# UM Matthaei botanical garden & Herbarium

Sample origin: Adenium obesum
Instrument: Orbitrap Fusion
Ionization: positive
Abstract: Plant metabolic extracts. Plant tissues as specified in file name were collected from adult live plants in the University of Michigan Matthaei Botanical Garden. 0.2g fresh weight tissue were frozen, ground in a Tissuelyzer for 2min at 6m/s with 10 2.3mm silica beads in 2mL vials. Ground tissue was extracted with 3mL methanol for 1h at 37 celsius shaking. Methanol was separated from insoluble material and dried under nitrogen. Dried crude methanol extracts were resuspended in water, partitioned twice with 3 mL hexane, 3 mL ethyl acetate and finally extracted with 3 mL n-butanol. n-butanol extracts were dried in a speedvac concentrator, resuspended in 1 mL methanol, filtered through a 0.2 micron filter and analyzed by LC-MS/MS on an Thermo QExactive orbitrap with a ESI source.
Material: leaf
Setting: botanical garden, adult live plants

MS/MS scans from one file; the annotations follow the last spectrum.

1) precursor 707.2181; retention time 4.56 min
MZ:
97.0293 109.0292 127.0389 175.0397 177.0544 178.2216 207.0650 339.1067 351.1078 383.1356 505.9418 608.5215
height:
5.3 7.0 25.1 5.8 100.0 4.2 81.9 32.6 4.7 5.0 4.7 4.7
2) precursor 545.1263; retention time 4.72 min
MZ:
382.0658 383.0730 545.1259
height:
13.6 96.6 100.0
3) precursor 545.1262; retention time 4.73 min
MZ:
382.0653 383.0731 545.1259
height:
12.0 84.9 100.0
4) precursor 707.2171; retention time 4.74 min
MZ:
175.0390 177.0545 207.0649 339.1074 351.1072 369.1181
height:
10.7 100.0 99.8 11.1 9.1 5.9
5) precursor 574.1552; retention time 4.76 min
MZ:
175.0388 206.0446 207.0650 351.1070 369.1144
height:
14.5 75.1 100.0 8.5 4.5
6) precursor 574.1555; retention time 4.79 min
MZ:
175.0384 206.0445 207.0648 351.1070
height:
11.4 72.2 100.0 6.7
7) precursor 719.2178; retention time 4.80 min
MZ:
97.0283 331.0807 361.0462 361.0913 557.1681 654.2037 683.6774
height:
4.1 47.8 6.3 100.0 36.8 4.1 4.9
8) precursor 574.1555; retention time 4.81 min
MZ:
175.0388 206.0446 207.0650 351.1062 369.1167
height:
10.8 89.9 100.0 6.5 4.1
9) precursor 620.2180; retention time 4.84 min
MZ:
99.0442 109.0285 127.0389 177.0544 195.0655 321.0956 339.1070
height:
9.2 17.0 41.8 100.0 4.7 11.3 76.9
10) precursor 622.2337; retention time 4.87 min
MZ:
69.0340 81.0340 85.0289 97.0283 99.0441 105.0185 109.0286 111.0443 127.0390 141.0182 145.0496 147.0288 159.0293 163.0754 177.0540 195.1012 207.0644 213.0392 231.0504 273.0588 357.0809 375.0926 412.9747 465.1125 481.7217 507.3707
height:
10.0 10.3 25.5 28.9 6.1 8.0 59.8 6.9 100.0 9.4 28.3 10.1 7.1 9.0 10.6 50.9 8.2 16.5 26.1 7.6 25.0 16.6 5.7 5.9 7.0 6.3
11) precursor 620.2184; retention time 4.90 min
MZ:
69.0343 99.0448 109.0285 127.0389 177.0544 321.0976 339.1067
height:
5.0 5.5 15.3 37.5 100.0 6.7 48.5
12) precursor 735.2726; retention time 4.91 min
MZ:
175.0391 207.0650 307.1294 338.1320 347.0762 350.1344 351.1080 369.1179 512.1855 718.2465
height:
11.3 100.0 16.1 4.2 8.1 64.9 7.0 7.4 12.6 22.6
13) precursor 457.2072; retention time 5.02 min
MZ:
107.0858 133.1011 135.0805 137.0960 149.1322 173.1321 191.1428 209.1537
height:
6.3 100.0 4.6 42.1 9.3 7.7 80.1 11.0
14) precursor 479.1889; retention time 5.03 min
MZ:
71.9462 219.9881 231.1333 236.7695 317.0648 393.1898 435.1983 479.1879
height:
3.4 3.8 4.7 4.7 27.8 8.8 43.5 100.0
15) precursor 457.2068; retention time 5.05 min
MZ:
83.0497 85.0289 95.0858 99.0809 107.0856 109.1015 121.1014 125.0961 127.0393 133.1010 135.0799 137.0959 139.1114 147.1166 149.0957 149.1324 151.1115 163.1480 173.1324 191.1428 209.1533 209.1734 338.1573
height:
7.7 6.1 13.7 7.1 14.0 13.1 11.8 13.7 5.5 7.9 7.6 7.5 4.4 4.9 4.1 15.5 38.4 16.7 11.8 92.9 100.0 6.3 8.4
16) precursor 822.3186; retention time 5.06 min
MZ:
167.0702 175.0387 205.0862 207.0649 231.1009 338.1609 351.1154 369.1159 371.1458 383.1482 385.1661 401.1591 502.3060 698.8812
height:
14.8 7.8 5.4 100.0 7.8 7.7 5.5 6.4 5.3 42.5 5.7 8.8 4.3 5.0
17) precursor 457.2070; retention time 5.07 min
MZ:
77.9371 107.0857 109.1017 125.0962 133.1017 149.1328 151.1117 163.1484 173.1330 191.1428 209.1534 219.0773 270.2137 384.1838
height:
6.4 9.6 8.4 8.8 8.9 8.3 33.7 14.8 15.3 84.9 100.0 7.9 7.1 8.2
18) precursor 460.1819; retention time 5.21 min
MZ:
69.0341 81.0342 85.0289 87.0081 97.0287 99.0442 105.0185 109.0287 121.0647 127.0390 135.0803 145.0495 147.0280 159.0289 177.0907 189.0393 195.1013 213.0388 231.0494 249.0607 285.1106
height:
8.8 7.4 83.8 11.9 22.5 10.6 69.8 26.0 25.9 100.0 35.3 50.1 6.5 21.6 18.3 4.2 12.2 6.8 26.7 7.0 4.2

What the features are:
1 (707.2181): The ion is C33H39O17+. Class: Cinnamic acids and derivatives.
Possible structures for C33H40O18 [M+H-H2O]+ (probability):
- 2-Feruloyl-1-sinapoylgentiobiose, COc1cc(C=CC(=O)OC2C(OC(=O)C=Cc3cc(OC)c(O)c(OC)c3)OC(COC3OC(CO)C(O)C(O)C3O)C(O)C2O)ccc1O, p=0.08
- COc1cc(C=CC(=O)OC2C(O)C(CO)OC(OC3(CO)OC(COC(=O)C=Cc4cc(OC)c(O)c(OC)c4)C(O)C3O)C2O)ccc1O, p=0.06
- COc1cc(C=CC(=O)OCC2OC(CO)(OC3OC(CO)C(O)C(OC(=O)C=Cc4cc(OC)c(O)c(OC)c4)C3O)C(O)C2O)ccc1O, p=0.05
- Arillanin A, COc1cc(C=CC(=O)OC2C(O)C(CO)OC2(CO)OC2OC(COC(=O)C=Cc3cc(OC)c(O)c(OC)c3)C(O)C(O)C2O)ccc1O, p=0.03
- none of these, p=0.78
Peaks:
- 383.1356 C18H23O9+
- 351.1078 C17H19O8+
- 339.1067 C16H19O8+
- 207.0650 C11H11O4+
- 177.0544 C10H9O3+
- 175.0397 C10H7O3+
- 127.0389 C6H7O3+
- 109.0292 C6H5O2+
- 97.0293 C5H5O2+
2 (545.1263): The ion is C24H26NaO13+. Class: Flavonoids. (p = 0.99).
Possible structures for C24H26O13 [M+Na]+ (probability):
- Iridin, COc1cc(-c2coc3cc(OC4OC(CO)C(O)C(O)C4O)c(OC)c(O)c3c2=O)cc(O)c1OC, p=0.14
- chrysosplenoside A, COc1cc(O)c2c(=O)c(OC)c(-c3cc(O)c(OC)cc3OC3OC(CO)C(O)C(O)C3O)oc2c1, p=0.05
- Tridaxidone, COc1ccc(-c2oc3cc(OC4OC(CO)C(O)C(O)C4O)c(OC)c(O)c3c(=O)c2OC)c(O)c1, p=0.05
- none of these, p=0.76
Peaks:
- 545.1259 C24H26NaO13+ precursor
- 383.0730 C18H16NaO8+ (loss of C6H10O5)
- 382.0658 C18H15NaO8+•
3 (545.1262): The ion is C24H26NaO13+. Class: Flavonoids.
Possible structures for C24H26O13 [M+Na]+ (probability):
- Iridin, COc1cc(-c2coc3cc(OC4OC(CO)C(O)C(O)C4O)c(OC)c(O)c3c2=O)cc(O)c1OC, p=0.14
- chrysosplenoside A, COc1cc(O)c2c(=O)c(OC)c(-c3cc(O)c(OC)cc3OC3OC(CO)C(O)C(O)C3O)oc2c1, p=0.05
- Tridaxidone, COc1ccc(-c2oc3cc(OC4OC(CO)C(O)C(O)C4O)c(OC)c(O)c3c(=O)c2OC)c(O)c1, p=0.05
- none of these, p=0.76
Peaks:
- 545.1259 C24H26NaO13+ precursor
- 383.0731 C18H16NaO8+ (loss of C6H10O5)
- 382.0653 C18H15NaO8+•
4 (707.2171): The ion is C33H39O17+. Class: Cinnamic acids and derivatives. (p = 0.98).
Possible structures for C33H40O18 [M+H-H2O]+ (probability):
- 2-Feruloyl-1-sinapoylgentiobiose, COc1cc(C=CC(=O)OC2C(OC(=O)C=Cc3cc(OC)c(O)c(OC)c3)OC(COC3OC(CO)C(O)C(O)C3O)C(O)C2O)ccc1O, p=0.08
- COc1cc(C=CC(=O)OC2C(O)C(CO)OC(OC3(CO)OC(COC(=O)C=Cc4cc(OC)c(O)c(OC)c4)C(O)C3O)C2O)ccc1O, p=0.06
- COc1cc(C=CC(=O)OCC2OC(CO)(OC3OC(CO)C(O)C(OC(=O)C=Cc4cc(OC)c(O)c(OC)c4)C3O)C(O)C2O)ccc1O, p=0.05
- Arillanin A, COc1cc(C=CC(=O)OC2C(O)C(CO)OC2(CO)OC2OC(COC(=O)C=Cc3cc(OC)c(O)c(OC)c3)C(O)C(O)C2O)ccc1O, p=0.03
- none of these, p=0.78
Peaks:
- 369.1181 C17H21O9+
- 351.1072 C17H19O8+
- 339.1074 C16H19O8+
- 207.0649 C11H11O4+
- 177.0545 C10H9O3+
- 175.0390 C10H7O3+
5 (574.1552): C27H28NO13+; most likely C27H27NO13 as [M+H]+. No structure assigned. Class: Organooxygen compounds. (p = 0.98).
Peaks:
- 369.1144 C24H17O4+
- 351.1070 C17H19O8+
- 207.0650 C11H11O4+
- 206.0446 C10H8NO4+
- 175.0388 C10H7O3+
6 (574.1555): C27H28NO13+; most likely C27H27NO13 as [M+H]+. No structure assigned. Class: Organooxygen compounds. (p = 0.98).
Peaks:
- 351.1070 C17H19O8+
- 207.0648 C11H11O4+
- 206.0445 C10H8NO4+
- 175.0384 C10H7O3+
7 (719.2178): The ion is C34H39O17+.
Peaks:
- 557.1681 C28H29O12+ (loss of C6H10O5)
- 361.0913 C18H17O8+
- 331.0807 C17H15O7+
- 97.0283 C5H5O2+
8 (574.1555): C27H28NO13+; most likely C27H27NO13 as [M+H]+. No structure assigned. Class: Organooxygen compounds. (p = 0.98).
Peaks:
- 369.1167 C17H21O9+
- 351.1062 C17H19O8+
- 207.0650 C11H11O4+
- 206.0446 C10H8NO4+
- 175.0388 C10H7O3+
9 (620.2180): C26H38NO16+; most likely C26H34O16 as [M+NH4]+. No structure assigned. Class: Cinnamic acids and derivatives. (p = 1.00).
Peaks:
- 339.1070 C16H19O8+
- 321.0956 C16H17O7+
- 195.0655 C10H11O4+
- 177.0544 C10H9O3+
- 127.0389 C6H7O3+
- 109.0285 C6H5O2+
- 99.0442 C5H7O2+
10 (622.2337): C26H40NO16+; most likely C26H36O16 as [M+NH4]+. No structure assigned. Class: Organooxygen compounds. (p = 0.99).
Peaks:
- 375.0926 C15H19O11+
- 357.0809 C15H17O10+
- 231.0504 C9H11O7+
- 213.0392 C9H9O6+
- 207.0644 C11H11O4+
- 195.1012 C11H15O3+
- 177.0540 C10H9O3+
- 163.0754 C10H11O2+
- 159.0293 C6H7O5+
- 147.0288 C5H7O5+
- 145.0496 C6H9O4+
- 141.0182 C6H5O4+
- 127.0390 C6H7O3+
- 111.0443 C6H7O2+
- 109.0286 C6H5O2+
- 105.0185 C3H5O4+
- 99.0441 C5H7O2+
- 97.0283 C5H5O2+
- 85.0289 C4H5O2+
- 81.0340 C5H5O+
- 69.0340 C4H5O+
11 (620.2184): C26H38NO16+; most likely C26H34O16 as [M+NH4]+. No structure assigned. Class: Cinnamic acids and derivatives.
Peaks:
- 339.1067 C16H19O8+
- 321.0976 C16H17O7+
- 177.0544 C10H9O3+
- 127.0389 C6H7O3+
- 109.0285 C6H5O2+
- 99.0448 C5H7O2+
- 69.0343 C4H5O+
12 (735.2726): No annotation.
13 (457.2072): The ion is C22H33O10+.
Peaks:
- 209.1537 C13H21O2+
- 191.1428 C13H19O+
- 173.1321 C13H17+
- 149.1322 C11H17+
- 137.0960 C9H13O+
- 135.0805 C9H11O+
- 133.1011 C10H13+
- 107.0858 C8H11+
14 (479.1889): C22H32NaO10+; most likely C22H32O10 as [M+Na]+. No structure assigned.
Possible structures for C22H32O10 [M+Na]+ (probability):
- CC1=CC(=O)CC(C)(C)C1C=CC(C)OC1OC(COC(=O)CC(=O)O)C(O)C(O)C1O (in silico), p=0.16
- none of these, p=0.84
Peaks:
- 479.1879 C22H32NaO10+ precursor
- 435.1983 C21H32NaO8+ (loss of CO2)
- 393.1898 C19H30NaO7+ (loss of C3H2O3)
- 317.0648 C14H14NaO7+ (loss of C8H18O3)
15 (457.2068): C22H33O10+; most likely C22H32O10 as [M+H]+. No structure assigned. (p = 0.91).
Possible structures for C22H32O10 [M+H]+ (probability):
- CC1=CC(=O)CC(C)(C)C1C=CC(C)OC1OC(COC(=O)CC(=O)O)C(O)C(O)C1O (in silico), p=0.14
- none of these, p=0.86
Peaks:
- 209.1533 C13H21O2+
- 191.1428 C13H19O+
- 173.1324 C13H17+
- 163.1480 C12H19+
- 151.1115 C10H15O+
- 149.1324 C11H17+
- 149.0957 C10H13O+
- 147.1166 C11H15+
- 139.1114 C9H15O+
- 137.0959 C9H13O+
- 135.0799 C9H11O+
- 133.1010 C10H13+
- 127.0393 C6H7O3+
- 125.0961 C8H13O+
- 121.1014 C9H13+
- 109.1015 C8H13+
- 107.0856 C8H11+
- 99.0809 C6H11O+
- 95.0858 C7H11+
- 85.0289 C4H5O2+
- 83.0497 C5H7O+
16 (822.3186): C39H52NO18+; most likely C39H48O18 as [M+NH4]+. No structure assigned. (p = 0.93).
Peaks:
- 401.1591 C22H25O7+
- 385.1661 C22H25O6+
- 383.1482 C22H23O6+
- 338.1609 C17H24NO6+
- 231.1009 C14H15O3+
- 207.0649 C11H11O4+
- 205.0862 C12H13O3+
- 175.0387 C10H7O3+
- 167.0702 C9H11O3+
17 (457.2070): C22H33O10+; most likely C22H32O10 as [M+H]+. No structure assigned. (p = 0.90).
Possible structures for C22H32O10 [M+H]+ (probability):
- CC1=CC(=O)CC(C)(C)C1C=CC(C)OC1OC(COC(=O)CC(=O)O)C(O)C(O)C1O (in silico), p=0.14
- none of these, p=0.86
Peaks:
- 209.1534 C13H21O2+
- 191.1428 C13H19O+
- 173.1330 C13H17+
- 163.1484 C12H19+
- 151.1117 C10H15O+
- 149.1328 C11H17+
- 133.1017 C10H13+
- 125.0962 C8H13O+
- 109.1017 C8H13+
- 107.0857 C8H11+
18 (460.1819): C20H30NO11+; most likely C20H26O11 as [M+NH4]+. No structure assigned. (p = 0.97).
Peaks:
- 249.0607 C9H13O8+
- 231.0494 C9H11O7+
- 213.0388 C9H9O6+
- 195.1013 C11H15O3+
- 189.0393 C7H9O6+
- 177.0907 C11H13O2+
- 159.0289 C6H7O5+
- 147.0280 C5H7O5+
- 145.0495 C6H9O4+
- 135.0803 C9H11O+
- 127.0390 C6H7O3+
- 121.0647 C8H9O+
- 109.0287 C6H5O2+
- 105.0185 C3H5O4+
- 99.0442 C5H7O2+
- 97.0287 C5H5O2+
- 87.0081 C3H3O3+
- 85.0289 C4H5O2+
- 81.0342 C5H5O+
- 69.0341 C4H5O+
